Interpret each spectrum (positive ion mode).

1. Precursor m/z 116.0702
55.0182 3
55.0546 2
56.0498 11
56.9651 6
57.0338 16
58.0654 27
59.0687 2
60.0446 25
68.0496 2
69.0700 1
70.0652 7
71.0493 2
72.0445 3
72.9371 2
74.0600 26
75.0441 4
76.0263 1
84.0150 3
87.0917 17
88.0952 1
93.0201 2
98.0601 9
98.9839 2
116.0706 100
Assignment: Ion formula C5H10NO2+; adduct and structure open. Estimated probability 1.00. RT = 1.2 min.
Annotated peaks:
- m/z 55.0182 C3H3O+ (C2H7NO lost)
- m/z 55.0546 C4H7+ (CH3NO2 lost)
- m/z 56.0498 C3H6N+ (C2H4O2 lost)
- m/z 57.0338 C3H5O+ (C2H5NO lost)
- m/z 58.0654 C3H8N+ (C2H2O2 lost)
- m/z 60.0446 C2H6NO+ (C3H4O lost)
- m/z 68.0496 C4H6N+ (CH4O2 lost)
- m/z 70.0652 C4H8N+ (CH2O2 lost)
- m/z 71.0493 C4H7O+ (CH3NO lost)
- m/z 72.0445 C3H6NO+ (C2H4O lost)
- m/z 74.0600 C3H8NO+ (C2H2O lost)
- m/z 75.0441 C3H7O2+ (C2H3N lost)
- m/z 98.0601 C5H8NO+ (H2O lost)
- m/z 116.0706 precursor

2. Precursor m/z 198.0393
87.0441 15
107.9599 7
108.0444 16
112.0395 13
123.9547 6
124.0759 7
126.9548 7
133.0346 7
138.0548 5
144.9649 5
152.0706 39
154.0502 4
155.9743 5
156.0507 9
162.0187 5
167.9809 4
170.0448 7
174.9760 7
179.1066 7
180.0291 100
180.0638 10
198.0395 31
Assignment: Ion C8H8NO5+, likely [M+H]+ of C8H7NO5; structure open. Estimated probability 0.90. RT = 1.6 min.
Annotated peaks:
- m/z 108.0444 C6H6NO+ (C2H2O4 lost)
- m/z 112.0395 C5H6NO2+ (C3H2O3 lost)
- m/z 154.0502 C7H8NO3+ (CO2 lost)
- m/z 170.0448 C7H8NO4+ (CO lost)
- m/z 180.0291 C8H6NO4+ (H2O lost)
- m/z 198.0395 precursor
Candidates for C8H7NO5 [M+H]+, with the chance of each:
- 2-amino-5-hydroxybenzene-1,3-dicarboxylic acid, Nc1c(C(=O)O)cc(O)cc1C(=O)O, p=0.16
- Ichiba acid, Cc1ncc(C(=O)O)c(C(=O)O)c1O, p=0.05
- not listed, p=0.79

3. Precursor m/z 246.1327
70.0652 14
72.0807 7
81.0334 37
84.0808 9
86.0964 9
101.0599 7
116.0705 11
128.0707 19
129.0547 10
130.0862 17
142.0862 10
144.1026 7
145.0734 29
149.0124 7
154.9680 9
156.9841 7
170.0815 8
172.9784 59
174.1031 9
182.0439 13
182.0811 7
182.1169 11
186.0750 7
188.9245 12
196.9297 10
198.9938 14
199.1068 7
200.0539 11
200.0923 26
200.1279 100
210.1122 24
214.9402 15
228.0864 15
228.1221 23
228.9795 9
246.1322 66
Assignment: Ion C11H20NO5+, likely [M+H]+ of C11H19NO5; structure open. Class: Carboxylic acids and derivatives. Estimated probability 0.94. RT = 0.7 min.
Annotated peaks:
- m/z 70.0652 C4H8N+
- m/z 72.0807 C4H10N+
- m/z 81.0334 C5H5O+
- m/z 84.0808 C5H10N+
- m/z 86.0964 C5H12N+
- m/z 101.0599 C5H9O2+
- m/z 116.0705 C5H10NO2+
- m/z 128.0707 C6H10NO2+
- m/z 129.0547 C6H9O3+
- m/z 130.0862 C6H12NO2+
- m/z 142.0862 C7H12NO2+
- m/z 144.1026 C7H14NO2+
- m/z 170.0815 C8H12NO3+ (C3H8O2 lost)
- m/z 182.0811 C9H12NO3+ (C2H8O2 lost)
- m/z 182.1169 C10H16NO2+ (CH2O2 + H2O lost)
- m/z 200.0923 C9H14NO4+ (C2H6O lost)
- m/z 200.1279 C10H18NO3+ (CH2O2 lost)
- m/z 210.1122 C11H16NO3+ (2 H2O lost)
- m/z 228.1221 C11H18NO4+ (H2O lost)
- m/z 246.1322 precursor

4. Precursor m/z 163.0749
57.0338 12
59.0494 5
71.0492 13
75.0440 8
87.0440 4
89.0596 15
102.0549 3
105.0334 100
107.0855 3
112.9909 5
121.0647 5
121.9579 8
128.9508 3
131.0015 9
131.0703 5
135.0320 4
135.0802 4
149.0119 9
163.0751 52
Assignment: Ion formula C10H11O2+; adduct and structure open. Estimated probability 0.98. RT = 0.8 min.
Annotated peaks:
- m/z 57.0338 C3H5O+
- m/z 59.0494 C3H7O+
- m/z 71.0492 C4H7O+ (C6H4O lost)
- m/z 75.0440 C3H7O2+ (C7H4 lost)
- m/z 105.0334 C7H5O+ (C3H6O lost)
- m/z 121.0647 C8H9O+ (C2H2O lost)
- m/z 163.0751 precursor
Candidates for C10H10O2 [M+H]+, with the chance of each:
- Benzoylacetone, CC(=O)CC(=O)c1ccccc1, p=0.35
- Allyl benzoate, C=CCOC(=O)c1ccccc1, p=0.15
- not listed, p=0.50

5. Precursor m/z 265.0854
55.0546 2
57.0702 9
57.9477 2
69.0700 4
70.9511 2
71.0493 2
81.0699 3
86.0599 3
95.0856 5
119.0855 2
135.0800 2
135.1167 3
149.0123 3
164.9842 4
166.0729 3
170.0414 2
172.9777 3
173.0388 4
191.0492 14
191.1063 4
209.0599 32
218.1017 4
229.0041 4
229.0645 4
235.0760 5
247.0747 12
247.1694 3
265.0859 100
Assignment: The ion is best explained as C17H13O3+. RT = 0.9 min.
Annotated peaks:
- m/z 209.0599 C14H9O2+ (C3H4O lost)
- m/z 229.0645 C17H9O+ (2 H2O lost)
- m/z 235.0760 C16H11O2+ (CH2O lost)
- m/z 247.0747 C17H11O2+ (H2O lost)
- m/z 265.0859 precursor

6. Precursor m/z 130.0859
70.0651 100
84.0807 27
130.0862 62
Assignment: Ion formula C6H12NO2+; adduct and structure open. Estimated probability 1.00. RT = 0.7 min.
Annotated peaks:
- m/z 70.0651 C4H8N+ (C2H4O2 lost)
- m/z 84.0807 C5H10N+ (CH2O2 lost)
- m/z 130.0862 precursor

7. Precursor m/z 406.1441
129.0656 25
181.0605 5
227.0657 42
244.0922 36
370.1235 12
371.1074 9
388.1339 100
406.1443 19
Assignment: Ion formula probably C15H24N3O10+. Estimated probability 0.83. RT = 0.7 min.
Annotated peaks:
- m/z 129.0656 C5H9N2O2+
- m/z 181.0605 C8H9N2O3+
- m/z 227.0657 C9H11N2O5+
- m/z 244.0922 C9H14N3O5+
- m/z 370.1235 C15H20N3O8+ (2 H2O lost)
- m/z 371.1074 C15H19N2O9+ (H2O + NH3 lost)
- m/z 388.1339 C15H22N3O9+ (H2O lost)
- m/z 406.1443 precursor

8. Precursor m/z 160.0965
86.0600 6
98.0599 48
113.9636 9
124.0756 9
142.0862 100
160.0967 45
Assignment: Ion C7H14NO3+, likely [M+H]+ of C7H13NO3; structure open. Class: Pyrrolidines. Estimated probability 0.99. RT = 1.7 min.
Annotated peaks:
- m/z 86.0600 C4H8NO+ (C3H6O2 lost)
- m/z 98.0599 C5H8NO+ (C2H6O2 lost)
- m/z 124.0756 C7H10NO+ (2 H2O lost)
- m/z 142.0862 C7H12NO2+ (H2O lost)
- m/z 160.0967 precursor
Candidates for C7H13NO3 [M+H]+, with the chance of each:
- 1-(2,3-dihydroxypropyl)pyrrolidin-2-one, O=C1CCCN1CC(O)CO (in silico), p=0.17
- not listed, p=0.83

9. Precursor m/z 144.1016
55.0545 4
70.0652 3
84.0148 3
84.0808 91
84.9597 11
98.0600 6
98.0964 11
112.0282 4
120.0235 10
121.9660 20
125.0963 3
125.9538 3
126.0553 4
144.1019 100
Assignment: Ion formula C7H14NO2+; adduct and structure open. Estimated probability 0.99. RT = 1.4 min.
Annotated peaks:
- m/z 84.0808 C5H10N+ (C2H4O2 lost)
- m/z 98.0600 C5H8NO+ (C2H6O lost)
- m/z 98.0964 C6H12N+ (CH2O2 lost)
- m/z 144.1019 precursor

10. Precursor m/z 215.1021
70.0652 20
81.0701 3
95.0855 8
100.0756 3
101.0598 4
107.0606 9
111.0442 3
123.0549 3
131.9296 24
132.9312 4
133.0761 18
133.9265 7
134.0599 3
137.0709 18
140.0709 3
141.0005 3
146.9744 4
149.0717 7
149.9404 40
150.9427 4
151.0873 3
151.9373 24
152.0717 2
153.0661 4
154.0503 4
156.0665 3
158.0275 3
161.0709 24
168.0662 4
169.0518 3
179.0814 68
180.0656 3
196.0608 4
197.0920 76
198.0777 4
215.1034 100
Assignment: Ion C9H15N2O4+, likely [M+H]+ of C9H14N2O4; structure open. Estimated probability 0.94. RT = 1.7 min.
Annotated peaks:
- m/z 70.0652 C4H8N+
- m/z 81.0701 C6H9+
- m/z 95.0855 C7H11+
- m/z 101.0598 C5H9O2+
- m/z 107.0606 C6H7N2+
- m/z 111.0442 C6H7O2+
- m/z 123.0549 C6H7N2O+ (C3H8O3 lost)
- m/z 133.0761 C8H9N2+ (CH6O4 lost)
- m/z 134.0599 C8H8NO+ (CH7NO3 lost)
- m/z 137.0709 C7H9N2O+ (C2H6O3 lost)
- m/z 149.0717 C8H9N2O+ (CH6O3 lost)
- m/z 151.0873 C8H11N2O+ (CH2O2 + H2O lost)
- m/z 153.0661 C7H9N2O2+ (C2H6O2 lost)
- m/z 154.0503 C7H8NO3+ (C2H7NO lost)
- m/z 156.0665 C7H10NO3+ (C2H5NO lost)
- m/z 161.0709 C9H9N2O+ (3 H2O lost)
- m/z 168.0662 C8H10NO3+ (CH5NO lost)
- m/z 179.0814 C9H11N2O2+ (2 H2O lost)
- m/z 197.0920 C9H13N2O3+ (H2O lost)
- m/z 215.1034 precursor

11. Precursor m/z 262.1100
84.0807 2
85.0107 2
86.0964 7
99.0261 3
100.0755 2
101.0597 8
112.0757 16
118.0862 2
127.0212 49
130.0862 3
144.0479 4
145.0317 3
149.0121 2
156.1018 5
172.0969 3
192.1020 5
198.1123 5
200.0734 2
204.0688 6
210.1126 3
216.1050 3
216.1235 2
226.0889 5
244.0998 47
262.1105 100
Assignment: Ion formula C11H20NO4S+; adduct and structure open. Estimated probability 0.94. RT = 1.8 min.
Annotated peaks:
- m/z 84.0807 C5H10N+
- m/z 85.0107 C4H5S+
- m/z 86.0964 C5H12N+
- m/z 99.0261 C5H7S+
- m/z 101.0597 C5H9O2+
- m/z 112.0757 C6H10NO+
- m/z 118.0862 C5H12NO2+
- m/z 127.0212 C6H7OS+
- m/z 130.0862 C6H12NO2+
- m/z 144.0479 C6H10NOS+
- m/z 145.0317 C6H9O2S+
- m/z 156.1018 C8H14NO2+
- m/z 172.0969 C8H14NO3+ (C3H6OS lost)
- m/z 192.1020 C11H14NO2+ (H6O2S lost)
- m/z 198.1123 C10H16NO3+ (CH4OS lost)
- m/z 204.0688 C8H14NO3S+ (C3H6O lost)
- m/z 210.1126 C11H16NO3+ (H4OS lost)
- m/z 216.1050 C10H18NO2S+ (CH2O2 lost)
- m/z 226.0889 C11H16NO2S+ (2 H2O lost)
- m/z 244.0998 C11H18NO3S+ (H2O lost)
- m/z 262.1105 precursor

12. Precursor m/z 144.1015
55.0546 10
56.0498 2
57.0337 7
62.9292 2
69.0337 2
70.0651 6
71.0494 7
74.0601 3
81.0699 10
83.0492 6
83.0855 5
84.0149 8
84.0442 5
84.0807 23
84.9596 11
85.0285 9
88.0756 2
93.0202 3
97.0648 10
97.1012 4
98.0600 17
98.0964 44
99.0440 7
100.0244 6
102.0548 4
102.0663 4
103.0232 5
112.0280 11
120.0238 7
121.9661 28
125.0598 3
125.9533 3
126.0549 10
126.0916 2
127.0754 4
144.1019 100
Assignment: Ion formula C7H14NO2+; adduct and structure open. Estimated probability 1.00. RT = 0.8 min.
Annotated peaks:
- m/z 55.0546 C4H7+ (C3H7NO2 lost)
- m/z 56.0498 C3H6N+ (C4H8O2 lost)
- m/z 57.0337 C3H5O+ (C4H9NO lost)
- m/z 69.0337 C4H5O+ (C3H9NO lost)
- m/z 70.0651 C4H8N+ (C3H6O2 lost)
- m/z 71.0494 C4H7O+ (C3H7NO lost)
- m/z 74.0601 C3H8NO+ (C4H6O lost)
- m/z 81.0699 C6H9+ (CH5NO2 lost)
- m/z 83.0492 C5H7O+ (C2H7NO lost)
- m/z 83.0855 C6H11+ (CH3NO2 lost)
- m/z 84.0442 C4H6NO+ (C3H8O lost)
- m/z 84.0807 C5H10N+ (C2H4O2 lost)
- m/z 85.0285 C4H5O2+ (C3H9N lost)
- m/z 97.0648 C6H9O+ (CH5NO lost)
- m/z 98.0600 C5H8NO+ (C2H6O lost)
- m/z 98.0964 C6H12N+ (CH2O2 lost)
- m/z 99.0440 C5H7O2+ (C2H7N lost)
- m/z 102.0548 C4H8NO2+ (C3H6 lost)
- m/z 126.0916 C7H12NO+ (H2O lost)
- m/z 127.0754 C7H11O2+ (NH3 lost)
- m/z 144.1019 precursor

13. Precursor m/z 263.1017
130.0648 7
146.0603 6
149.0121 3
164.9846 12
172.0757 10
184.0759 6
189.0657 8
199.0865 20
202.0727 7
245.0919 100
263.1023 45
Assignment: Ion C13H15N2O4+, likely [M+H]+ of C13H14N2O4; structure open. Estimated probability 0.95. RT = 1.9 min.
Annotated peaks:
- m/z 130.0648 C9H8N+
- m/z 146.0603 C9H8NO+
- m/z 172.0757 C11H10NO+ (C2H5NO3 lost)
- m/z 184.0759 C12H10NO+ (CH5NO3 lost)
- m/z 189.0657 C10H9N2O2+ (C3H6O2 lost)
- m/z 199.0865 C12H11N2O+ (CH2O2 + H2O lost)
- m/z 245.0919 C13H13N2O3+ (H2O lost)
- m/z 263.1023 precursor
Candidates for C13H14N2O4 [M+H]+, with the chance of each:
- O=C(O)C1Cc2c([nH]c3ccccc23)C(C(O)O)N1, p=0.21
- not listed, p=0.79

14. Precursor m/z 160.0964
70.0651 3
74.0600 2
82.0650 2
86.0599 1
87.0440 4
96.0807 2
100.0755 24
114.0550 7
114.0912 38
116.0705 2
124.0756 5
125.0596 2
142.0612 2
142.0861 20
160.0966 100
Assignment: Level 3: related to the [M+H]+ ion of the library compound, CC(NC(C(=O)O)C(C)O)C(=O)O, with -O2 (-31.9898 Da). Likely C7H13NO3, observed as [M+H]+. Likely change: two oxygens fewer. The scaffold is a hypothesis. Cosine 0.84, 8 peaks. RT = 0.7 min.
Annotated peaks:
- m/z 70.0651 C4H8N+ (C3H6O3 lost)
- m/z 74.0600 C3H8NO+ (C4H6O2 lost)
- m/z 82.0650 C5H8N+ (C2H6O3 lost)
- m/z 96.0807 C6H10N+ (CH2O2 + H2O lost)
- m/z 100.0755 C5H10NO+ (C2H4O2 lost)
- m/z 114.0912 C6H12NO+ (CH2O2 lost)
- m/z 124.0756 C7H10NO+ (2 H2O lost)
- m/z 142.0861 C7H12NO2+ (H2O lost)
- m/z 160.0966 precursor

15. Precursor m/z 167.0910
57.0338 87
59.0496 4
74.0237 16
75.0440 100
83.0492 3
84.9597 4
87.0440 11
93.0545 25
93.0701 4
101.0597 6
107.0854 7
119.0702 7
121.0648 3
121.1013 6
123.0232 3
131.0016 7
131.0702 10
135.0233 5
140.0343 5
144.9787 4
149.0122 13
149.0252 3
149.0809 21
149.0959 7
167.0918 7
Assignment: Ion C6H15O5+, likely [M+H]+ of C6H14O5; structure open. Estimated probability 0.98. RT = 0.8 min.
Annotated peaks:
- m/z 57.0338 C3H5O+
- m/z 59.0496 C3H7O+
- m/z 75.0440 C3H7O2+ (C3H8O3 lost)
- m/z 87.0440 C4H7O2+ (C2H8O3 lost)
- m/z 93.0545 C3H9O3+ (C3H6O2 lost)
- m/z 101.0597 C5H9O2+ (CH6O3 lost)
- m/z 119.0702 C5H11O3+ (CH4O2 lost)
- m/z 131.0702 C6H11O3+ (2 H2O lost)
- m/z 149.0809 C6H13O4+ (H2O lost)
- m/z 167.0918 precursor
Candidates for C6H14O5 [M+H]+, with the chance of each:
- Diglycerol, OCC(O)COCC(O)CO, p=0.48
- not listed, p=0.52

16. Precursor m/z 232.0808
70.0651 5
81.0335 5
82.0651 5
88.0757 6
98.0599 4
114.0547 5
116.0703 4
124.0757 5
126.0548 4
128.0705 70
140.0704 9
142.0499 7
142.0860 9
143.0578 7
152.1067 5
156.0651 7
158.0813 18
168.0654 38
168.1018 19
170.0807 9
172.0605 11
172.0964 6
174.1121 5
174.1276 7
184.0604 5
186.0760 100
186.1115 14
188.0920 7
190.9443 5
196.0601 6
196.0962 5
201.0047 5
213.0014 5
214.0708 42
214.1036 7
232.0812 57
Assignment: Ion C9H14NO6+, likely [M+H]+ of C9H13NO6; structure open. Class: Carboxylic acids and derivatives. Estimated probability 0.87. RT = 0.7 min.
Annotated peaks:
- m/z 70.0651 C4H8N+
- m/z 81.0335 C5H5O+
- m/z 82.0651 C5H8N+
- m/z 88.0757 C4H10NO+
- m/z 98.0599 C5H8NO+
- m/z 114.0547 C5H8NO2+
- m/z 116.0703 C5H10NO2+
- m/z 124.0757 C7H10NO+
- m/z 126.0548 C6H8NO2+
- m/z 128.0705 C6H10NO2+
- m/z 140.0704 C7H10NO2+ (C2H4O4 lost)
- m/z 142.0499 C6H8NO3+ (C3H6O3 lost)
- m/z 142.0860 C7H12NO2+ (C2H2O4 lost)
- m/z 156.0651 C7H10NO3+ (C2H4O3 lost)
- m/z 158.0813 C7H12NO3+ (C2H2O3 lost)
- m/z 168.0654 C8H10NO3+ (CH2O2 + H2O lost)
- m/z 170.0807 C8H12NO3+ (CH2O3 lost)
- m/z 172.0605 C7H10NO4+ (C2H4O2 lost)
- m/z 184.0604 C8H10NO4+ (CH4O2 lost)
- m/z 186.0760 C8H12NO4+ (CH2O2 lost)
- m/z 188.0920 C8H14NO4+ (CO2 lost)
- m/z 196.0601 C9H10NO4+ (2 H2O lost)
- m/z 214.0708 C9H12NO5+ (H2O lost)
- m/z 232.0812 precursor

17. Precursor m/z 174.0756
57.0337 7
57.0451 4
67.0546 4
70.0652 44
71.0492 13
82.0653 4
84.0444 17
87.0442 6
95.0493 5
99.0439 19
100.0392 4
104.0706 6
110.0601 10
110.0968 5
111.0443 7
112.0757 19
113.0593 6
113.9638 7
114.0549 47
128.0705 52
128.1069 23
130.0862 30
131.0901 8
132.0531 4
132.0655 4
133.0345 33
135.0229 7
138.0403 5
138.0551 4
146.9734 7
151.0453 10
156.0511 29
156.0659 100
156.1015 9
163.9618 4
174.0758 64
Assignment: Ion C7H12NO4+, likely [M+H]+ of C7H11NO4; structure open. Estimated probability 0.84. RT = 0.8 min.
Annotated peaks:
- m/z 57.0337 C3H5O+
- m/z 67.0546 C5H7+
- m/z 70.0652 C4H8N+
- m/z 71.0492 C4H7O+
- m/z 84.0444 C4H6NO+ (C3H6O3 lost)
- m/z 87.0442 C4H7O2+ (C3H5NO2 lost)
- m/z 95.0493 C6H7O+ (CH5NO3 lost)
- m/z 99.0439 C5H7O2+ (C2H5NO2 lost)
- m/z 100.0392 C4H6NO2+ (C3H6O2 lost)
- m/z 104.0706 C4H10NO2+ (C3H2O2 lost)
- m/z 110.0601 C6H8NO+ (CH2O2 + H2O lost)
- m/z 111.0443 C6H7O2+ (CH5NO2 lost)
- m/z 112.0757 C6H10NO+ (CH2O3 lost)
- m/z 113.0593 C6H9O2+ (CH3NO2 lost)
- m/z 114.0549 C5H8NO2+ (C2H4O2 lost)
- m/z 128.0705 C6H10NO2+ (CH2O2 lost)
- m/z 130.0862 C6H12NO2+ (CO2 lost)
- m/z 138.0551 C7H8NO2+ (2 H2O lost)
- m/z 156.0659 C7H10NO3+ (H2O lost)
- m/z 174.0758 precursor

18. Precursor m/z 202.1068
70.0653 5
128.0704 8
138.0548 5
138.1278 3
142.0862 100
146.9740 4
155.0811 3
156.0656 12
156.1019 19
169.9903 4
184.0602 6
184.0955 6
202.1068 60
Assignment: Ion formula C9H16NO4+; adduct and structure open. Class: Carboxylic acids and derivatives. Estimated probability 1.00. RT = 0.7 min.
Annotated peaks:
- m/z 70.0653 C4H8N+
- m/z 128.0704 C6H10NO2+ (C3H6O2 lost)
- m/z 138.0548 C7H8NO2+ (C2H8O2 lost)
- m/z 142.0862 C7H12NO2+ (C2H4O2 lost)
- m/z 156.0656 C7H10NO3+ (C2H6O lost)
- m/z 156.1019 C8H14NO2+ (CH2O2 lost)
- m/z 202.1068 precursor

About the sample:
Organism: Equus quagga boehmi
Mass spectrometer: Q Exactive
Study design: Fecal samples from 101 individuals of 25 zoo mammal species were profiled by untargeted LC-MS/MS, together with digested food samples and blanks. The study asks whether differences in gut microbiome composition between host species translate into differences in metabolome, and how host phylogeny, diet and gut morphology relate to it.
Method: LC-MS/MS, Q Exactive, DDA
Extract: 50% methanol
Material: feces
Dataset: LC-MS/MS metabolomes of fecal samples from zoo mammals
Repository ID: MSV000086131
